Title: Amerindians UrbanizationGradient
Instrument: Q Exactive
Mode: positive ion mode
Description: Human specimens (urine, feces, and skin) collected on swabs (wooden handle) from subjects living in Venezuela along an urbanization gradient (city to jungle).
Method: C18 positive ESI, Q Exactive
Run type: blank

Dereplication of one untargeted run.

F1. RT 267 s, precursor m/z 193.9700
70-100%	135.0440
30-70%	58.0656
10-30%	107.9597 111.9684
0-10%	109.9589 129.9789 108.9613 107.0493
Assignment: No annotation.

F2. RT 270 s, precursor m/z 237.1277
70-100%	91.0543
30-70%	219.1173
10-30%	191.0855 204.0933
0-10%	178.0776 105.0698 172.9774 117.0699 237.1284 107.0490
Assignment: Composition C17H17O+; not identified further.
Peaks: 91.0543 C7H7+; 105.0698 C8H9+; 117.0699 C9H9+; 191.0855 C15H11+ (C2H6O lost); 204.0933 C16H12+•; 219.1173 C17H15+ (H2O lost); 237.1284 C17H17O+ (precursor)

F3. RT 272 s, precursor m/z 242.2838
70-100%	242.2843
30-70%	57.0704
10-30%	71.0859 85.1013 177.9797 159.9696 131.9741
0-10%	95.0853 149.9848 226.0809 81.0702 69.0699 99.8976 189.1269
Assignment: Composition C16H36N+; not identified further. Likely class: Organonitrogen compounds.
Peaks: 57.0704 C4H9+; 69.0699 C5H9+; 71.0859 C5H11+; 85.1013 C6H13+; 242.2843 C16H36N+ (precursor)

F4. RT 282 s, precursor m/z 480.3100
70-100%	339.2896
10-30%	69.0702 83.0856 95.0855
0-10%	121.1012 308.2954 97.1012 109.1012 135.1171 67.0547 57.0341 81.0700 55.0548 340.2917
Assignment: Fragments are those of a lysophosphatidylethanolamine. Mass fits LPE 18:1, C23H46NO7P, as [M+H]+.
Peaks: 55.0548 C4H7+; 57.0341 C3H5O+; 67.0547 C5H7+; 69.0702 C5H9+; 81.0700 C6H9+; 83.0856 C6H11+; 95.0855 C7H11+; 97.1012 C7H13+; 109.1012 C8H13+; 121.1012 C9H13+; 135.1171 C10H15+; 308.2954 C20H38NO+; 339.2896 C21H39O3+

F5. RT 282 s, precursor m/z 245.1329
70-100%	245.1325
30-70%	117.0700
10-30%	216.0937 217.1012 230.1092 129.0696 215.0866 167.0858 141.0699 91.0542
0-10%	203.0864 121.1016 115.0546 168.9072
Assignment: Composition C19H17+; not identified further.
Peaks: 91.0542 C7H7+; 115.0546 C9H7+; 117.0700 C9H9+; 129.0696 C10H9+; 141.0699 C11H9+; 167.0858 C13H11+ (C6H6 lost); 203.0864 C16H11+ (C3H6 lost); 215.0866 C17H11+ (C2H6 lost); 216.0937 C17H12+•; 217.1012 C17H13+ (C2H4 lost); 230.1092 C18H14+•; 245.1325 C19H17+ (precursor)

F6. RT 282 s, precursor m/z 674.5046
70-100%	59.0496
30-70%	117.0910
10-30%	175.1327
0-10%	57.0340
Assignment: Best structure, with high confidence: PPG (11), CC(O)COC(C)COC(C)COC(C)COC(C)COC(C)COC(C)COC(C)COC(C)COC(C)COC(C)CO (C33H68O12, [M+NH4]+). Likely class: Organooxygen compounds.
Possible structures for C33H68O12 [M+NH4]+ (probability): 93% PPG (11), CC(O)COC(C)COC(C)COC(C)COC(C)COC(C)COC(C)COC(C)COC(C)COC(C)COC(C)CO; 7% none of these
Peaks: 57.0340 C3H5O+; 59.0496 C3H7O+; 117.0910 C6H13O2+; 175.1327 C9H19O3+

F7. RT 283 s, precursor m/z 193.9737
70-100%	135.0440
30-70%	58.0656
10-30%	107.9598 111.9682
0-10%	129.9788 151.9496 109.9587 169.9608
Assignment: Not annotated.

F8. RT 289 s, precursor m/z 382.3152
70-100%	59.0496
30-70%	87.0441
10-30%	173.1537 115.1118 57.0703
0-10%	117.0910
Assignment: Ion C19H44NO6+, likely [M+NH4]+ of C19H40O6; structure open. Likely class: Organooxygen compounds.
Possible structures for C19H40O6 [M+NH4]+ (probability): 21% 5,8,11,14-tetramethyl-4,7,10,13,16-pentaoxaicosan-2-ol, CCCCOCC(C)OCC(C)OCC(C)OCC(C)OCC(C)O; 10% CCCCOC(C)COC(C)COC(C)COC(C)COC(C)CO; 6% CC(C)COC(C)COC(C)COC(C)COC(C)COC(C)CO; 63% none of these
Peaks: 57.0703 C4H9+; 59.0496 C3H7O+; 87.0441 C4H7O2+; 115.1118 C7H15O+; 117.0910 C6H13O2+; 173.1537 C10H21O2+
